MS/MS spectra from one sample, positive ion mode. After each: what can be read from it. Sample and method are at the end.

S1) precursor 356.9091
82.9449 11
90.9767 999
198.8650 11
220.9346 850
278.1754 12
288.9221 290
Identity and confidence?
No annotation. Observed at 0.6 min.

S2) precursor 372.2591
77.0185 14
87.0440 24
89.0598 999 C4H9O2+
107.0704 19
123.9269 17
133.0860 838 C6H13O3+
139.1495 15
177.1122 216 C8H17O4+
195.1232 28
221.1389 40
239.1495 32
243.1301 16
252.0970 17
283.1759 45 C12H27O7+
327.2014 548 C14H31O8+
331.1244 28
372.2595 38 C16H38NO8+ (precursor)
What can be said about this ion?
C16H38NO8+; most likely C16H34O8 as [M+NH4]+. No structure assigned. Confidence 0.95. Observed at 3.3 min.
Candidates for C16H34O8 [M+NH4]+, with the chance of each: 20% CCOCCOCCOCCOCCOCCOCCOCCO | 80% something else

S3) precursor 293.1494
108.0809 34 C7H10N+
109.0650 29 C7H9O+
119.0856 28 C9H11+
122.0602 48 C7H8NO+
124.0758 115 C7H10NO+
136.0759 51 C8H10NO+
138.0920 29 C8H12NO+
145.1012 34 C11H13+
152.0707 50 C8H10NO2+
154.0866 39 C8H12NO2+
159.1163 30 C12H15+
161.0954 32 C11H13O+
161.1324 81 C12H17+
170.0811 26 C8H12NO3+
187.1120 96 C13H15O+
188.1068 39 C12H14NO+
204.1375 32 C13H18NO+
230.1181 49 C14H16NO2+
232.1335 45 C14H18NO2+
234.1125 31 C13H16NO3+
247.1449 162 C14H19N2O2+
248.1273 111
252.1237 60 C13H18NO4+
257.1280 42 C15H17N2O2+
258.1126 42 C15H16NO3+
275.1396 307 C15H19N2O3+
276.1233 101 C15H18NO4+
293.1497 999 C15H21N2O4+ (precursor)
What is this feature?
Composition C15H21N2O4+; not identified further. Confidence 1.00. Observed at 3.6 min.
Candidates for C15H20N2O4 [M+H]+, with the chance of each: 8% Bripiodionen, CC(C)C1OC(=C2C(=O)C(CC(N)=O)N=C2O)C=CC1C | 4% Epiderstatin, CC1CC(C)C(O)=NC1=CC(=O)CC1CC(=O)N=C(O)C1 | 88% something else

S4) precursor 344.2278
87.0442 28
89.0598 999 C4H9O2+ (piece *CCOCCO)
107.0703 14
131.0703 12
133.0859 659 C6H13O3+ (piece *CCOCCOCCO)
177.1122 150 C8H17O4+ (piece *CCOCCOCCOCCO)
195.1225 10
221.1382 22
239.1490 28
283.1753 32
327.2015 260 C14H31O8+
Which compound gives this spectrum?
Best structure, with high confidence: heptaethylene glycol, OCCOCCOCCOCCOCCOCCOCCO (C14H30O8, [M+NH4]+). Class: Organooxygen compounds. Confidence 0.96. Observed at 3.3 min.
Candidates for C14H30O8 [M+NH4]+, with the chance of each: 96% heptaethylene glycol, OCCOCCOCCOCCOCCOCCOCCO | 4% something else

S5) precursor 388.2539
87.0441 41 C4H7O2+
89.0597 999 C4H9O2+ (piece *CCOCCO)
107.0704 14
131.0703 13
133.0859 597 C6H13O3+ (piece *CCOCCOCCO)
177.1122 168 C8H17O4+ (piece *CCOCCOCCOCCO)
221.1384 21
239.1491 12
283.1753 27
327.2022 19
371.2277 148 C16H35O9+
What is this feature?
Best structure, with high confidence: Octaethylene glycol, OCCOCCOCCOCCOCCOCCOCCOCCO (C16H34O9, [M+NH4]+). Class: Organooxygen compounds. Confidence 0.91. Observed at 3.6 min.
Candidates for C16H34O9 [M+NH4]+, with the chance of each: 91% Octaethylene glycol, OCCOCCOCCOCCOCCOCCOCCOCCO | 9% something else

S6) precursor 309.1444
95.0491 37
99.0439 72 C5H7O2+
107.0858 44 C8H11+
124.0759 53 C7H10NO+
125.0707 34
133.1009 34
157.1013 57 C12H13+
191.0820 55 C10H11N2O2+
192.1832 35
193.0979 37
202.1222 34
203.1061 54 C13H15O2+
204.1016 43 C12H14NO2+
213.1281 43
219.1131 318 C12H15N2O2+
231.1372 53
245.1284 127 C14H17N2O2+
248.1289 53 C14H18NO3+
263.1393 999 C14H19N2O3+
264.1236 42 C14H18NO4+
268.1553 51
273.1210 43
273.1487 42
274.1072 49 C15H16NO4+
291.1338 356 C15H19N2O4+
291.1633 52
292.1183 126 C15H18NO5+
309.1438 917 C15H21N2O5+ (precursor)
Which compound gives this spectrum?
Composition C15H21N2O5+; not identified further. Confidence 0.99. Observed at 3.5 min.

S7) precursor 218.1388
80.0496 87 C5H6N+
81.0573 44
82.0654 277 C5H8N+
85.0285 395 C4H5O2+
85.0648 57 C5H9O+
87.0442 181 C4H7O2+
89.0598 65 C4H9O2+
97.0650 92 C6H9O+
98.0601 56 C5H8NO+
99.0806 65 C6H11O+
101.0601 50 C5H9O2+
102.0914 516 C5H12NO+
108.0445 63 C6H6NO+
110.0603 102 C6H8NO+
112.0757 641 C6H10NO+
114.0916 55 C6H12NO+
115.0754 554 C6H11O2+
126.0553 137
129.0913 55 C7H13O2+
140.0707 173 C7H10NO2+
144.1022 52 C7H14NO2+
147.1169 47
150.0774 320
154.0864 101 C8H12NO2+
158.1177 999 C8H16NO2+
176.9717 92
177.0663 45
218.1391 490 C10H20NO4+ (precursor)
Which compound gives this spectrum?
Composition C10H20NO4+; not identified further. Confidence 1.00. Observed at 3.6 min.

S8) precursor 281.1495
93.0697 13 C7H9+
96.0808 74 C6H10N+
97.0649 13 C6H9O+
109.0650 14 C7H9O+
122.0600 87 C7H8NO+
124.0758 210 C7H10NO+
125.0598 17 C7H9O2+
138.0917 23 C8H12NO+
147.1168 16 C11H15+
161.0965 15 C11H13O+
164.1072 16 C10H14NO+
165.1275 14 C11H17O+
166.0859 13 C9H12NO2+
175.1111 27 C12H15O+
190.1228 57 C12H16NO+
193.1226 17 C12H17O2+
203.1070 16 C13H15O2+
208.1333 136 C12H18NO2+
218.1180 26 C13H16NO2+
220.1340 14 C13H18NO2+
235.1447 22 C13H19N2O2+
236.1284 59 C13H18NO3+
240.1223 14 C12H18NO4+
245.1171 13
253.1549 109 C13H21N2O3+
263.1384 45 C14H19N2O3+
264.1229 44 C14H18NO4+
281.1501 999 C14H21N2O4+ (precursor)
What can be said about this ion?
Composition C14H21N2O4+; not identified further. Confidence 0.91. Observed at 3.7 min.

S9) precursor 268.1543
83.0494 30 C5H7O+
86.0602 515 C4H8NO+
95.0856 115 C7H11+
100.0757 34 C5H10NO+
110.0603 24 C6H8NO+
123.0804 280 C8H11O+
137.1071 194
138.0913 28 C8H12NO+
159.1171 24 C12H15+
163.0864 314
165.0907 113 C10H13O2+
169.0854 25 C9H13O3+
180.1133 54
183.1017 569 C10H15O3+
190.1222 38 C12H16NO+
192.1017 21
206.0927 104
206.1181 34 C12H16NO2+
210.1489 20
223.1446 66
232.1328 33 C14H18NO2+
250.1084 28
250.1426 90
250.1809 53
251.1134 25
251.1388 135
263.7879 20
268.1555 999 C14H22NO4+ (precursor)
Which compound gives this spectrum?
Composition C14H22NO4+; not identified further. Confidence 0.98. Observed at 3.7 min.

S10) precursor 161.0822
78.0342 37
79.0293 101 C4H3N2+
79.0418 19
80.0498 36
81.0450 23
92.0495 126 C6H6N+
93.0449 686 C5H5N2+
94.0401 46 C4H4N3+
94.0527 41
95.0605 181 C5H7N2+
96.0445 285
105.0450 43 C6H5N2+
105.0700 30
107.0603 71 C6H7N2+
108.0557 80 C5H6N3+
110.0601 31
111.0553 110
119.0605 242 C7H7N2+
120.0557 999 C6H6N3+
121.0635 318 C6H7N3+•
133.0645 21
133.1017 18
134.0714 193 C7H8N3+
136.0504 58
137.0586 17
144.0559 32
146.0590 23
161.0824 866 C8H9N4+ (precursor)
Annotation?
Composition C8H9N4+; not identified further. Confidence 0.97. Observed at 0.3 min.

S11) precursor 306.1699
84.0812 8
86.0602 13 C4H8NO+
96.0808 176 C6H10N+
109.0648 30 C7H9O+
119.0858 22 C9H11+
143.0855 21 C11H11+
145.0653 12 C10H9O+
173.0589 27 C11H9O2+
177.0915 16 C11H13O2+
179.0697 7
191.0710 14 C11H11O3+
200.1434 13 C14H18N+
205.0861 38 C12H13O3+
210.1281 15 C15H16N+
214.0862 28
228.1030 10
228.1385 112 C15H18NO+
238.1235 9
256.1333 161 C16H18NO2+
260.1642 43 C16H22NO2+
265.1205 8
265.1535 16
270.1501 10
273.1375 17
274.1439 274 C16H20NO3+
288.1292 8
288.1597 205 C17H22NO3+
306.1711 999 C17H24NO4+ (precursor)
Annotation?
C17H24NO4+; most likely C17H23NO4 as [M+H]+. No structure assigned. Confidence 0.88. Observed at 3.7 min.

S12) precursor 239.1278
93.0700 38
95.0491 41 C6H7O+
105.0698 84 C8H9+
107.0856 46 C8H11+
109.0648 57 C7H9O+
119.0855 65 C9H11+
121.0648 38
124.0758 128
133.1011 119 C10H13+
135.0801 66 C9H11O+
137.0961 52 C9H13O+
147.1171 96 C11H15+
149.0965 41 C10H13O+
151.1120 70 C10H15O+
157.1016 62 C12H13+
160.0882 41
161.0961 999 C11H13O+
163.0753 49 C10H11O2+
175.1118 766 C12H15O+
176.1073 36
177.0910 37
179.1055 166
179.1187 52
193.1218 251 C12H17O2+
194.1169 94
203.1066 289 C13H15O2+
221.1149 156
222.1128 110
Identity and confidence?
Composition C13H19O4+; not identified further. Confidence 1.00. Observed at 3.7 min.

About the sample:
Source given for the study: environmental samples
MS platform: Q Exactive
Extract: solid phase extraction (PPL), methanol
Method: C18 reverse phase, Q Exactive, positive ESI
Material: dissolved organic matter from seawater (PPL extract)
Setting: oxycline
Study: Lab ETNP 2017 and 2018
Keywords: DOM, marine metabolomes
